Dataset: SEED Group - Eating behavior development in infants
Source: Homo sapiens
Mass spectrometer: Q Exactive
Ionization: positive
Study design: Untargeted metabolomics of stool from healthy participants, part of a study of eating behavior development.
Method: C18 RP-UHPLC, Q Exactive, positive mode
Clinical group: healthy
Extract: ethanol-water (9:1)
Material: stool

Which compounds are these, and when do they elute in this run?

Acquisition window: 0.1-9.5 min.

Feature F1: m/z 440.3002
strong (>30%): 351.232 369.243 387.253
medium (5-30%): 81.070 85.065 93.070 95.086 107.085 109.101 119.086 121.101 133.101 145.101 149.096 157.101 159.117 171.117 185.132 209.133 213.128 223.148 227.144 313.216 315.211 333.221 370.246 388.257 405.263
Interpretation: Ion C24H42NO6+, likely [M+NH4]+ of C24H38O6; structure open. Likely class: Steroids and steroid derivatives. RT = 4.4 min.
Fragment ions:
81.070 = C6H9+
85.065 = C5H9O+
93.070 = C7H9+
95.086 = C7H11+
107.085 = C8H11+
109.101 = C8H13+
119.086 = C9H11+
121.101 = C9H13+
145.101 = C11H13+
149.096 = C10H13O+
157.101 = C12H13+
159.117 = C12H15+
171.117 = C13H15+
185.132 = C14H17+
209.133 = C16H17+
213.128 = C15H17O+
223.148 = C17H19+
227.144 = C16H19O+
313.216 = C21H29O2+
351.232 = C24H31O2+ (H11NO4 lost)
369.243 = C24H33O3+ (H9NO3 lost)
387.253 = C24H35O4+ (2 H2O + NH3 lost)
405.263 = C24H37O5+ (H2O + NH3 lost)
Possible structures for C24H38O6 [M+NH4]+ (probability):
0.09 CC(CCC(=O)O)C1CCC2C3C(O)C(=O)C4CC(O)CCC4(C)C3CC(O)C12C
0.07 Monoketocholic acid, CC(CCC(=O)O)C1CCC2C3C(O)CC4CC(O)CC(=O)C4(C)C3CC(O)C12C
0.07 CC(CCC(=O)O)C1CCC2C3C(O)CC4CC(=O)C(O)CC4(C)C3CC(O)C12C
0.77 something else

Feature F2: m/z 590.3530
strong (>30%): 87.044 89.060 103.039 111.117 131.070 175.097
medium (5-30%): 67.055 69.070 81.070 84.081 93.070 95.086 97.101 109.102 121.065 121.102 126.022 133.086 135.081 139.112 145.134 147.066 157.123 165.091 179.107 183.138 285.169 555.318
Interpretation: Ion C29H52NO11+, likely [M+NH4]+ of C29H48O11; structure open. RT = 5.1 min.
Fragment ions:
67.055 = C5H7+
69.070 = C5H9+
81.070 = C6H9+
87.044 = C4H7O2+
89.060 = C4H9O2+
93.070 = C7H9+
95.086 = C7H11+
97.101 = C7H13+
103.039 = C4H7O3+
109.102 = C8H13+
111.117 = C8H15+
121.065 = C8H9O+
121.102 = C9H13+
131.070 = C6H11O3+
135.081 = C9H11O+
139.112 = C9H15O+
147.066 = C6H11O4+
157.123 = C9H17O2+
165.091 = C10H13O2+
175.097 = C8H15O4+
179.107 = C11H15O2+
183.138 = C11H19O2+
285.169 = C15H25O5+
555.318 = C29H47O10+ (H2O + NH3 lost)

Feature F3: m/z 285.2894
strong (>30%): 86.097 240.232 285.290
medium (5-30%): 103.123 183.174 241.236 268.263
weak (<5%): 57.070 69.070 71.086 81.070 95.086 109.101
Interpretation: Level 3: related to the [M+H]+ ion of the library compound, CCCCCCCCCC(=O)NCCCCCN, with +C2H4 (+28.0313 Da). So [M+H]+ of C17H36N2O. Probably C2H4 more (chain two carbons longer, or two methyls); the site is not known. The link is tentative. RT = 5.4 min.
Fragment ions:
69.070 = C5H9+
71.086 = C5H11+
81.070 = C6H9+
86.097 = C5H12N+
95.086 = C7H11+
103.123 = C5H15N2+
109.101 = C8H13+
183.174 = C12H23O+
240.232 = C15H30NO+ (C2H7N lost)
268.263 = C17H34NO+ (NH3 lost)
285.290 = C17H37N2O+ precursor

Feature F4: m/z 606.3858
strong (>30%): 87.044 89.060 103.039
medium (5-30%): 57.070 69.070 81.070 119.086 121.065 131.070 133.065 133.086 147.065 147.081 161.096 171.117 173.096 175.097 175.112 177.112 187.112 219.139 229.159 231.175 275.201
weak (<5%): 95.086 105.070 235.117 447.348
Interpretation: Ion C30H56NO11+, likely [M+NH4]+ of C30H52O11; structure open. RT = 5.1 min.
Fragment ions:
57.070 = C4H9+
69.070 = C5H9+
81.070 = C6H9+
87.044 = C4H7O2+
89.060 = C4H9O2+
95.086 = C7H11+
103.039 = C4H7O3+
105.070 = C8H9+
119.086 = C9H11+
121.065 = C8H9O+
131.070 = C6H11O3+
133.065 = C9H9O+
147.065 = C6H11O4+
147.081 = C10H11O+
161.096 = C11H13O+
171.117 = C13H15+
173.096 = C12H13O+
175.097 = C8H15O4+
175.112 = C12H15O+
177.112 = C8H17O4+
187.112 = C13H15O+
229.159 = C16H21O+
231.175 = C16H23O+
235.117 = C10H19O6+
275.201 = C18H27O2+
447.348 = C28H47O4+

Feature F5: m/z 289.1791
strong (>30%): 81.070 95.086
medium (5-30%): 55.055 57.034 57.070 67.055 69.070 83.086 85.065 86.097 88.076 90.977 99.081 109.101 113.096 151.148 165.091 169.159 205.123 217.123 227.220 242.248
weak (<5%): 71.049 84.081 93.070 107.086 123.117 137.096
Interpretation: Precursor ion composition C18H25O3+; no structure assigned. RT = 5.1 min.
Fragment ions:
55.055 = C4H7+
57.034 = C3H5O+
57.070 = C4H9+
67.055 = C5H7+
69.070 = C5H9+
71.049 = C4H7O+
81.070 = C6H9+
83.086 = C6H11+
85.065 = C5H9O+
95.086 = C7H11+
99.081 = C6H11O+
107.086 = C8H11+
109.101 = C8H13+
113.096 = C7H13O+
123.117 = C9H15+
137.096 = C9H13O+
151.148 = C11H19+
165.091 = C10H13O2+
169.159 = C11H21O+
205.123 = C13H17O2+ (C5H8O lost)
217.123 = C14H17O2+ (C4H8O lost)

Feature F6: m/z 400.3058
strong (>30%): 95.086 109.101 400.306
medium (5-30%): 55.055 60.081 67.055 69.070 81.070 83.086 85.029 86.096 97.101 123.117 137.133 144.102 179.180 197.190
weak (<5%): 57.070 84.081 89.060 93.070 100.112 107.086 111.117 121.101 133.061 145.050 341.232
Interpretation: The ion is C22H42NO5+. RT = 5.8 min.
Fragment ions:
55.055 = C4H7+
57.070 = C4H9+
60.081 = C3H10N+
67.055 = C5H7+
69.070 = C5H9+
81.070 = C6H9+
83.086 = C6H11+
84.081 = C5H10N+
85.029 = C4H5O2+
86.096 = C5H12N+
93.070 = C7H9+
95.086 = C7H11+
97.101 = C7H13+
100.112 = C6H14N+
107.086 = C8H11+
109.101 = C8H13+
111.117 = C8H15+
121.101 = C9H13+
123.117 = C9H15+
137.133 = C10H17+
144.102 = C7H14NO2+
145.050 = C6H9O4+
179.180 = C13H23+
197.190 = C13H25O+
341.232 = C19H33O5+ (C3H9N lost)
400.306 = C22H42NO5+ precursor

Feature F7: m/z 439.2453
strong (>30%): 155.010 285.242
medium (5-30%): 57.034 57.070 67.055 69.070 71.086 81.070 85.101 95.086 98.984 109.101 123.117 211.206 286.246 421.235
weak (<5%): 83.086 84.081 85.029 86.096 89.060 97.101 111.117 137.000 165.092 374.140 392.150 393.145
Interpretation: The ion is C20H40O8P+. RT = 5.4 min.
Fragment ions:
57.034 = C3H5O+
57.070 = C4H9+
67.055 = C5H7+
69.070 = C5H9+
71.086 = C5H11+
81.070 = C6H9+
83.086 = C6H11+
85.101 = C6H13+
95.086 = C7H11+
98.984 = H4O4P+
109.101 = C8H13+
123.117 = C9H15+
137.000 = C3H6O4P+
155.010 = C3H8O5P+
211.206 = C14H27O+
285.242 = C17H33O3+
421.235 = C20H38O7P+ (H2O lost)

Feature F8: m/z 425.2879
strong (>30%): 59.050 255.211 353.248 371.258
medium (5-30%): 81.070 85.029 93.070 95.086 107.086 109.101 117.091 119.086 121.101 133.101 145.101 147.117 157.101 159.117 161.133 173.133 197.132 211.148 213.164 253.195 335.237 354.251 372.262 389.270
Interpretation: Ion C24H41O6+, likely [M+H]+ of C24H40O6; structure open. RT = 4.2 min.
Fragment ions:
59.050 = C3H7O+
81.070 = C6H9+
85.029 = C4H5O2+
93.070 = C7H9+
95.086 = C7H11+
107.086 = C8H11+
109.101 = C8H13+
117.091 = C6H13O2+
119.086 = C9H11+
121.101 = C9H13+
145.101 = C11H13+
147.117 = C11H15+
157.101 = C12H13+
159.117 = C12H15+
161.133 = C12H17+
173.133 = C13H17+
197.132 = C15H17+
211.148 = C16H19+
213.164 = C16H21+
335.237 = C24H31O+ (H10O5 lost)
353.248 = C24H33O2+ (H8O4 lost)
371.258 = C24H35O3+ (3 H2O lost)
389.270 = C24H37O4+ (2 H2O lost)

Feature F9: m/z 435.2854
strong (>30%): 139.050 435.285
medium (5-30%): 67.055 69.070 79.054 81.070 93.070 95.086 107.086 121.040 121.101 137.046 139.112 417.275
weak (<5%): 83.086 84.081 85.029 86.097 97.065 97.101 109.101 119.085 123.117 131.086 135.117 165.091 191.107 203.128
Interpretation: The ion is C24H39N2O5+. RT = 5.2 min.
Fragment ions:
67.055 = C5H7+
69.070 = C5H9+
79.054 = C6H7+
81.070 = C6H9+
85.029 = C4H5O2+
86.097 = C5H12N+
93.070 = C7H9+
95.086 = C7H11+
97.065 = C6H9O+
97.101 = C7H13+
107.086 = C8H11+
109.101 = C8H13+
121.040 = C6H5N2O+
121.101 = C9H13+
139.050 = C6H7N2O2+
139.112 = C9H15O+
165.091 = C10H13O2+
191.107 = C12H15O2+
417.275 = C24H37N2O4+ (H2O lost)
435.285 = C24H39N2O5+ precursor

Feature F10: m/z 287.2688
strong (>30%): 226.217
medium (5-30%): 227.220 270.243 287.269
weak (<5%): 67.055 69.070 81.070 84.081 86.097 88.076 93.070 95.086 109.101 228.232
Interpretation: Ion C16H35N2O2+, likely [M+H]+ of C16H34N2O2; structure open. RT = 5.2 min.
Fragment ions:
81.070 = C6H9+
95.086 = C7H11+
226.217 = C14H28NO+ (C2H7NO lost)
270.243 = C16H32NO2+ (NH3 lost)
287.269 = C16H35N2O2+ precursor
Possible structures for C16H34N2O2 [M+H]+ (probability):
0.46 N-[2-(2-hydroxyethylamino)ethyl]dodecanamide, CCCCCCCCCCCC(=O)NCCNCCO
0.54 something else

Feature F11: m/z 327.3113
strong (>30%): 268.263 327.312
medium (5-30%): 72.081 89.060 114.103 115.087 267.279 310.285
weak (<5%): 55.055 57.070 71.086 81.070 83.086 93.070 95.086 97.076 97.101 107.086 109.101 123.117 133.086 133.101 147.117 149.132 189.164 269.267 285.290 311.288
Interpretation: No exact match. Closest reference: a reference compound, CCCCCCCCCCCCCCC(=O)NCCCCN=C(N)N ([M+H]+ 355.3431), shifted by -28.0313 (-C2H4). Ion C18H39N4O+, neutral C18H38N4O. Likely change: C2H4 fewer (chain two carbons shorter). The scaffold is a hypothesis. RT = 5.7 min.
Fragment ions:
55.055 = C4H7+
57.070 = C4H9+
71.086 = C5H11+
72.081 = C4H10N+
81.070 = C6H9+
83.086 = C6H11+
95.086 = C7H11+
97.076 = C5H9N2+
109.101 = C8H13+
114.103 = C5H12N3+
115.087 = C5H11N2O+
123.117 = C9H15+
267.279 = C17H35N2+ (CH4N2O lost)
268.263 = C17H34NO+ (CH5N3 lost)
285.290 = C17H37N2O+ (CH2N2 lost)
310.285 = C18H36N3O+ (NH3 lost)
327.312 = C18H39N4O+ precursor

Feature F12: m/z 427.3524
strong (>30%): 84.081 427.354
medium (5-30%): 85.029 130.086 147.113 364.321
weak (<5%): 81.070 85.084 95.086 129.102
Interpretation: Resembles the [M+H]+ spectrum of FA 15:1 amide of lysine (m/z 369.3112); the precursor differs by +C3H6O. Ion C24H47N2O4+, neutral C24H46N2O4. The scaffold is a hypothesis. RT = 5.7 min.
Fragment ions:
81.070 = C6H9+
84.081 = C5H10N+
95.086 = C7H11+
129.102 = C6H13N2O+
130.086 = C6H12NO2+
147.113 = C6H15N2O2+
364.321 = C23H42NO2+ (CH5NO2 lost)
427.354 = C24H47N2O4+ precursor

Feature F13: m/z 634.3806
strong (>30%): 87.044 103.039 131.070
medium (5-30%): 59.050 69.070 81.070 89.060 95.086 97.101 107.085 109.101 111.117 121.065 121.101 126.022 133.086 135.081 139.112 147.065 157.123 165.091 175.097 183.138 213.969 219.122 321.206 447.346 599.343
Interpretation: Ion C31H56NO12+, likely [M+NH4]+ of C31H52O12; structure open. RT = 5.1 min.
Fragment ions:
59.050 = C3H7O+
69.070 = C5H9+
81.070 = C6H9+
87.044 = C4H7O2+
89.060 = C4H9O2+
95.086 = C7H11+
97.101 = C7H13+
103.039 = C4H7O3+
107.085 = C8H11+
109.101 = C8H13+
111.117 = C8H15+
121.065 = C8H9O+
121.101 = C9H13+
131.070 = C6H11O3+
135.081 = C9H11O+
139.112 = C9H15O+
147.065 = C6H11O4+
157.123 = C9H17O2+
165.091 = C10H13O2+
175.097 = C8H15O4+
183.138 = C11H19O2+
219.122 = C10H19O5+
321.206 = C19H29O4+
447.346 = C28H47O4+
599.343 = C31H51O11+ (H2O + NH3 lost)

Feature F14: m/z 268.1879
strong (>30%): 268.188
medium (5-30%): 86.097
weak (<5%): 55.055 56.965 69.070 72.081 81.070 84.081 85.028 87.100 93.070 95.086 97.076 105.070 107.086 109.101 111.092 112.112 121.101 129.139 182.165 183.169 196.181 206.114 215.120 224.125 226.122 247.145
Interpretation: Ion C13H27NNaO3+, likely [M+Na]+ of C13H27NO3; structure open. Another ion of the same compound would help confirm this. RT = 4.7 min.
Fragment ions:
55.055 = C4H7+
69.070 = C5H9+
72.081 = C4H10N+
81.070 = C6H9+
84.081 = C5H10N+
85.028 = C4H5O2+
86.097 = C5H12N+
93.070 = C7H9+
95.086 = C7H11+
105.070 = C8H9+
107.086 = C8H11+
109.101 = C8H13+
112.112 = C7H14N+
121.101 = C9H13+
268.188 = C13H27NNaO3+ precursor

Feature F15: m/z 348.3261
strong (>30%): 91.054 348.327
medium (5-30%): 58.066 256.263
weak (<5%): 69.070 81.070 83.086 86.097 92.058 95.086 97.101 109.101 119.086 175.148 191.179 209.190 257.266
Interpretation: Ion C23H42NO+, likely [M]+ of C23H42NO; structure open. Likely class: Benzene and substituted derivatives. RT = 5.4 min.
Fragment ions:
58.066 = C3H8N+
91.054 = C7H7+
119.086 = C9H11+
256.263 = C16H34NO+ (C7H8 lost)
348.327 = C23H42NO+ precursor
Possible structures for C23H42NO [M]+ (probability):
0.08 CCCCCCCCCCCCC(O)C[N+](C)(C)Cc1ccccc1 (in silico)
0.03 CC(O)CCCCCCCCCCCC[N+](C)(C)Cc1ccccc1 (in silico)
0.89 something else

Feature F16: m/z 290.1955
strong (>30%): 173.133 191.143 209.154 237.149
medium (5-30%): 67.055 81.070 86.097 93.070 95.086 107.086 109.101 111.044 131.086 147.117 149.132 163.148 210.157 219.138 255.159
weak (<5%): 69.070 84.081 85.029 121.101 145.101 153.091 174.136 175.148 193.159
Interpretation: The ion is C14H28NO5+. RT = 4.0 min.
Fragment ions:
67.055 = C5H7+
69.070 = C5H9+
81.070 = C6H9+
85.029 = C4H5O2+
93.070 = C7H9+
95.086 = C7H11+
107.086 = C8H11+
109.101 = C8H13+
111.044 = C6H7O2+
131.086 = C10H11+
147.117 = C11H15+
149.132 = C11H17+
153.091 = C9H13O2+
163.148 = C12H19+
173.133 = C13H17+
191.143 = C13H19O+ (CH9NO4 lost)
193.159 = C13H21O+ (CH7NO4 lost)
209.154 = C13H21O2+ (CH7NO3 lost)
219.138 = C14H19O2+ (H9NO3 lost)
237.149 = C14H21O3+ (2 H2O + NH3 lost)
255.159 = C14H23O4+ (H2O + NH3 lost)

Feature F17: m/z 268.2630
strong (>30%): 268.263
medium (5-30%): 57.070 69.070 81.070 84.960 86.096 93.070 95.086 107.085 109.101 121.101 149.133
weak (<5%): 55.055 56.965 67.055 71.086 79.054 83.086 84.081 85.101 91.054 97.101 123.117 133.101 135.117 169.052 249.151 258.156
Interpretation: The ion is C17H34NO+. RT = 5.7 min.
Fragment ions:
55.055 = C4H7+
57.070 = C4H9+
67.055 = C5H7+
69.070 = C5H9+
71.086 = C5H11+
79.054 = C6H7+
81.070 = C6H9+
83.086 = C6H11+
84.081 = C5H10N+
85.101 = C6H13+
86.096 = C5H12N+
91.054 = C7H7+
93.070 = C7H9+
95.086 = C7H11+
97.101 = C7H13+
107.085 = C8H11+
109.101 = C8H13+
121.101 = C9H13+
123.117 = C9H15+
135.117 = C10H15+
268.263 = C17H34NO+ precursor

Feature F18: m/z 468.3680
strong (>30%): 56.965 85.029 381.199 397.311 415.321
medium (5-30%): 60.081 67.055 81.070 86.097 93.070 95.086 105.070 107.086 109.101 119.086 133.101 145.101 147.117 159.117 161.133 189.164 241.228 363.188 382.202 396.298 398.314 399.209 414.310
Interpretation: Fragments are those of a acylcarnitine. Mass fits CAR 20:2;O, C27H49NO5, as [M+H]+. RT = 5.8 min.
Fragment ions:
60.081 = C3H10N+
67.055 = C5H7+
81.070 = C6H9+
85.029 = C4H5O2+
86.097 = C5H12N+
93.070 = C7H9+
95.086 = C7H11+
105.070 = C8H9+
107.086 = C8H11+
109.101 = C8H13+
119.086 = C9H11+
145.101 = C11H13+
147.117 = C11H15+
159.117 = C12H15+
161.133 = C12H17+
189.164 = C14H21+
397.311 = C27H41O2+ (H9NO3 lost)
415.321 = C27H43O3+ (2 H2O + NH3 lost)

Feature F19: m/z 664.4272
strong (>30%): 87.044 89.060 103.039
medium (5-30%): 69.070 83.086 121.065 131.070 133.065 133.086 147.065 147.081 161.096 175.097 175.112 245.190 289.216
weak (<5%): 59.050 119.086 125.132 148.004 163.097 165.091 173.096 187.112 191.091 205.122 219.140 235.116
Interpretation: Ion C33H62NO12+, likely [M+NH4]+ of C33H58O12; structure open. RT = 5.3 min.
Fragment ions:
59.050 = C3H7O+
69.070 = C5H9+
83.086 = C6H11+
87.044 = C4H7O2+
89.060 = C4H9O2+
103.039 = C4H7O3+
121.065 = C8H9O+
131.070 = C6H11O3+
133.065 = C9H9O+
147.065 = C6H11O4+
147.081 = C10H11O+
161.096 = C11H13O+
165.091 = C10H13O2+
173.096 = C12H13O+
175.097 = C8H15O4+
175.112 = C12H15O+
245.190 = C17H25O+
289.216 = C19H29O2+

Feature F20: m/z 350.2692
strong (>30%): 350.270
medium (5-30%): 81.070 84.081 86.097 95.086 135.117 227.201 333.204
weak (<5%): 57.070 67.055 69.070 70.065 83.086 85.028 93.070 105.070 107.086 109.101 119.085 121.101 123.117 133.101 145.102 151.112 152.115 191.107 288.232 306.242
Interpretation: The ion is C21H36NO3+. RT = 4.5 min.
Fragment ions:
57.070 = C4H9+
67.055 = C5H7+
69.070 = C5H9+
81.070 = C6H9+
83.086 = C6H11+
85.028 = C4H5O2+
93.070 = C7H9+
95.086 = C7H11+
105.070 = C8H9+
107.086 = C8H11+
109.101 = C8H13+
119.085 = C9H11+
121.101 = C9H13+
123.117 = C9H15+
135.117 = C10H15+
145.102 = C11H13+
151.112 = C10H15O+
191.107 = C12H15O2+
227.201 = C14H27O2+
288.232 = C19H30NO+ (C2H6O2 lost)
306.242 = C19H32NO2+ (C2H4O lost)
350.270 = C21H36NO3+ precursor

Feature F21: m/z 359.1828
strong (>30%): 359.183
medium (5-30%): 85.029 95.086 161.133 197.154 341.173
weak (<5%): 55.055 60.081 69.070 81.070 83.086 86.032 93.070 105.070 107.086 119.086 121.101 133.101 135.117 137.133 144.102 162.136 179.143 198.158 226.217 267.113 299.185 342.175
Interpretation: Ion C19H28NaO5+, likely [M+Na]+ of C19H28O5; structure open. RT = 4.9 min.
Fragment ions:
55.055 = C4H7+
69.070 = C5H9+
81.070 = C6H9+
83.086 = C6H11+
85.029 = C4H5O2+
93.070 = C7H9+
95.086 = C7H11+
105.070 = C8H9+
107.086 = C8H11+
119.086 = C9H11+
121.101 = C9H13+
135.117 = C10H15+
137.133 = C10H17+
161.133 = C12H17+
179.143 = C12H19O+
197.154 = C12H21O2+
299.185 = C16H27O5+ (C3HNa lost)
341.173 = C19H26NaO4+ (H2O lost)
359.183 = C19H28NaO5+ precursor
